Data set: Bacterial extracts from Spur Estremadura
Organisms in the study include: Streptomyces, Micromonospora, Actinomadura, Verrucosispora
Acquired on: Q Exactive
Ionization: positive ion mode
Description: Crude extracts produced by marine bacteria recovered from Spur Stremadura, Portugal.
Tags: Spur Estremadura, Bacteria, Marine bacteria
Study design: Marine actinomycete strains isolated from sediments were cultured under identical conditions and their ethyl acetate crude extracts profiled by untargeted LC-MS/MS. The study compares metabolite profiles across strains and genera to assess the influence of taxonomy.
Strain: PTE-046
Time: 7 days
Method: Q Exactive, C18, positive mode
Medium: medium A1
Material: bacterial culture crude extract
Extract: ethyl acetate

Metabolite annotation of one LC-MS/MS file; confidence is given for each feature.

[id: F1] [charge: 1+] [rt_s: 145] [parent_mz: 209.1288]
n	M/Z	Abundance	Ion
1	77.073	3
2	84.960	41
3	85.964	5
4	93.070	3
5	95.086	3
6	102.971	4
7	107.086	5	C8H11+
8	121.065	3	C8H9O+ loss of C3H8N2O
9	122.068	3
10	125.071	73	C6H9N2O+ loss of C5H8O
11	125.987	5
12	126.990	3
13	143.997	8
14	145.000	5
15	149.132	3
16	153.066	16	C7H9N2O2+ loss of C4H8
17	191.143	4
18	209.128	100	precursor
END
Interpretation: Ion formula C11H17N2O2+; adduct and structure open. Another ion of the same compound would help confirm this.

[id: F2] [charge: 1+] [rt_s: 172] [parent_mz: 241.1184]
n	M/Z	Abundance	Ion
1	191.081	27	C10H11N2O2+ loss of CH6O2
2	209.092	100	C10H13N2O3+ loss of CH4O
3	223.108	13	C11H15N2O3+ loss of H2O
4	241.118	5	precursor
END
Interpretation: Ion C11H17N2O4+, likely [M+H]+ of C11H16N2O4; structure open.

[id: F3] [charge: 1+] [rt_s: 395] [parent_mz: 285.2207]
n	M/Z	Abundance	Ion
1	80.948	8
2	117.070	7	C9H9+
3	131.085	6	C10H11+
4	147.117	10	C11H15+
5	157.101	16	C12H13+
6	175.112	30	C12H15O+
7	187.112	8	C13H15O+ loss of C7H14
8	187.148	18	C14H19+ loss of C6H10O
9	189.128	40	C13H17O+ loss of C7H12
10	189.164	12	C14H21+ loss of C6H8O
11	197.133	6	C15H17+ loss of C5H12O
12	201.128	18	C14H17O+ loss of C6H12
13	213.164	7	C16H21+ loss of C4H8O
14	215.143	41	C15H19O+ loss of C5H10
15	225.164	10	C17H21+ loss of C3H8O
16	227.180	15	C17H23+ loss of C3H6O
17	267.211	26	C20H27+ loss of H2O
18	285.221	100	precursor
END
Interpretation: Ion formula C20H29O+; adduct and structure open.

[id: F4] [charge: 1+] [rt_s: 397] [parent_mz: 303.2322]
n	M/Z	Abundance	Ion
1	109.102	9	C8H13+
2	133.102	10	C10H13+
3	147.117	10	C11H15+
4	149.132	18	C11H17+
5	163.148	34	C12H19+
6	175.112	33	C12H15O+
7	187.148	15	C14H19+
8	189.127	38	C13H17O+
9	189.164	9	C14H21+
10	201.128	14	C14H17O+
11	215.143	38	C15H19O+ loss of C5H12O
12	227.180	11	C17H23+ loss of C3H8O2
13	229.160	11	C16H21O+ loss of C4H10O
14	229.195	34	C17H25+ loss of C3H6O2
15	257.227	10	C19H29+ loss of CH2O2
16	267.211	12	C20H27+ loss of 2 H2O
17	285.221	100	C20H29O+ loss of H2O
18	303.232	70	precursor
END
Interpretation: Ion formula C20H31O2+; adduct and structure open.

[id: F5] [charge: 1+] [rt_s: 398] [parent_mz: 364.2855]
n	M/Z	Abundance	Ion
1	95.086	2
2	113.096	4
3	155.086	4
4	187.148	2
5	201.163	2
6	213.127	15
7	215.143	3
8	225.163	7
9	227.143	3
10	227.180	2
11	241.196	3
12	243.175	3
13	259.205	9
14	267.210	3
15	283.206	15	C20H27O+ loss of C2H11NO2
16	285.221	32	C20H29O+ loss of C2H9NO2
17	301.216	100	C20H29O2+ loss of C2H9NO
18	364.283	8	precursor
END
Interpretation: Ion formula C22H38NO3+; adduct and structure open.

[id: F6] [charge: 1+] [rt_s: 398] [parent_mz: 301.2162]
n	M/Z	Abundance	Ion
1	95.086	13	C7H11+
2	97.102	4	C7H13+
3	99.081	4	C6H11O+
4	113.096	15	C7H13O+
5	131.086	6	C10H11+
6	155.086	8	C12H11+
7	185.132	5	C14H17+
8	189.127	6	C13H17O+
9	199.111	7	C14H15O+
10	201.164	6	C15H21+
11	213.127	25	C15H17O+ loss of C5H12O
12	225.163	6	C17H21+ loss of C3H8O2
13	227.144	7	C16H19O+ loss of C4H10O
14	227.180	3	C17H23+ loss of C3H6O2
15	241.194	10
16	259.205	23	C18H27O+ loss of C2H2O
17	283.205	17	C20H27O+ loss of H2O
18	301.216	100	precursor
END
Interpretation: Ion formula C20H29O2+; adduct and structure open. May be an in-source fragment of F5.

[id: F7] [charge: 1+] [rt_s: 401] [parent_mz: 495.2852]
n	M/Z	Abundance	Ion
1	97.076	20	C5H9N2+
2	122.060	31	C7H8NO+
3	139.087	97	C7H11N2O+
4	140.071	41	C7H10NO2+
5	164.070	44	C9H10NO2+
6	181.097	36	C9H13N2O2+
7	183.076	100	C8H11N2O3+
8	193.098	28	C10H13N2O2+
9	194.081	18	C10H12NO3+
10	211.148	31	C16H19+
11	251.179	24	C19H23+
12	261.164	20	C20H21+
13	279.174	73	C20H23O+
14	321.184	18
15	441.253	20	C26H35NO5+•
16	459.263	52
17	477.275	84	C29H37N2O4+ loss of H2O
18	495.283	59	precursor
END
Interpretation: Level 2: C29H38N2O5 | [M+H]+ | CCC1C(C)CC2C3CC4=CCC(=O)c5c(O)[nH]c(c5O)CCCNC(=O)C=CCC4C3C3OC3C12

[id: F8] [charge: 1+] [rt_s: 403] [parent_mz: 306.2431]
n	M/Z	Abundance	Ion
1	77.062	10
2	77.065	9
3	93.070	14	C7H9+
4	95.086	17	C7H11+
5	97.065	8	C6H9O+
6	99.081	9	C6H11O+
7	105.070	10	C8H9+
8	107.086	9	C8H11+
9	109.065	10	C7H9O+
10	133.101	10	C10H13+
11	137.096	14	C9H13O+
12	165.127	100	C11H17O+
13	173.132	13	C13H17+
14	191.143	28	C13H19O+
15	261.222	11	C18H29O+ loss of CH3NO
16	271.205	9
17	289.216	91	C19H29O2+ loss of NH3
18	306.242	67	precursor
END
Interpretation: Tentative composition C19H32NO2+.

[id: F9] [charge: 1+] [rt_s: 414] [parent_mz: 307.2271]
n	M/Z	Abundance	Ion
1	81.070	6	C6H9+
2	93.071	4	C7H9+
3	95.086	6	C7H11+
4	105.070	6	C8H9+
5	109.065	43	C7H9O+
6	121.101	4	C9H13+
7	165.127	19	C11H17O+
8	173.133	5	C13H17+
9	213.006	5
10	214.986	8
11	229.002	15
12	239.058	4
13	247.012	5
14	251.165	26	C15H23O3+ loss of C4H8
15	255.053	4
16	257.033	6
17	289.217	12	C19H29O2+ loss of H2O
18	307.227	100	precursor
END
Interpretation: Ion formula C19H31O3+; adduct and structure open.

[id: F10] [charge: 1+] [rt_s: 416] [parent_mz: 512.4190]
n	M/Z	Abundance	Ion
1	77.054	5
2	77.058	6
3	85.102	13	C6H13+
4	87.045	3
5	89.060	100	C4H9O2+
6	117.091	6	C6H13O2+
7	133.086	64	C6H13O3+
8	177.112	12	C8H17O4+
9	308.197	4
10	308.227	9
11	308.257	8
12	327.201	25
13	346.322	4
14	353.677	3
15	437.824	3
16	495.385	10
END
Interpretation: Ion C26H58NO8+, likely [M+NH4]+ of C26H54O8; structure open. Likely class: Organooxygen compounds.
Ranked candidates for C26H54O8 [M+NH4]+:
  0.30 Dodecylheptaglycol, CCCCCCCCCCCCOCCOCCOCCOCCOCCOCCOCCO
  0.05 CCCCCCCCCCC(C)OCCOCCOCCOCCOCCOCCOCCO (in silico)
  0.65 something else

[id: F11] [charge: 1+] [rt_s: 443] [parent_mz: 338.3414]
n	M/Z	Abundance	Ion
1	81.070	18	C6H9+
2	83.086	34	C6H11+
3	85.102	14	C6H13+
4	95.086	20	C7H11+
5	97.065	13	C6H9O+
6	97.102	38	C7H13+
7	100.076	11	C5H10NO+
8	107.086	12	C8H11+
9	109.101	14	C8H13+
10	111.081	11	C7H11O+
11	111.117	17	C8H15+
12	114.091	11	C6H12NO+
13	121.101	15	C9H13+
14	135.117	20	C10H15+
15	149.133	16	C11H17+
16	303.305	24	C22H39+ loss of H2O + NH3
17	321.315	28	C22H41O+ loss of NH3
18	338.341	100	precursor
END
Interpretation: Ion formula C22H44NO+; adduct and structure open.

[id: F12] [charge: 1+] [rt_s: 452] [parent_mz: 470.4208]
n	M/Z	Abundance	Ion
1	77.049	4
2	80.949	3
3	81.070	23	C6H9+
4	85.102	36	C6H13+
5	89.060	18
6	109.065	13	C7H9O+
7	127.076	12	C7H11O2+
8	127.148	7	C9H19+
9	133.086	10
10	149.023	4
11	155.070	100	C8H11O3+
12	173.081	3
13	177.112	3
14	281.211	10
15	308.156	3
16	308.191	6
17	308.221	3
18	372.759	2
END
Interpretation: Ion formula C28H56NO4+; adduct and structure open. Likely class: Fatty Acyls.
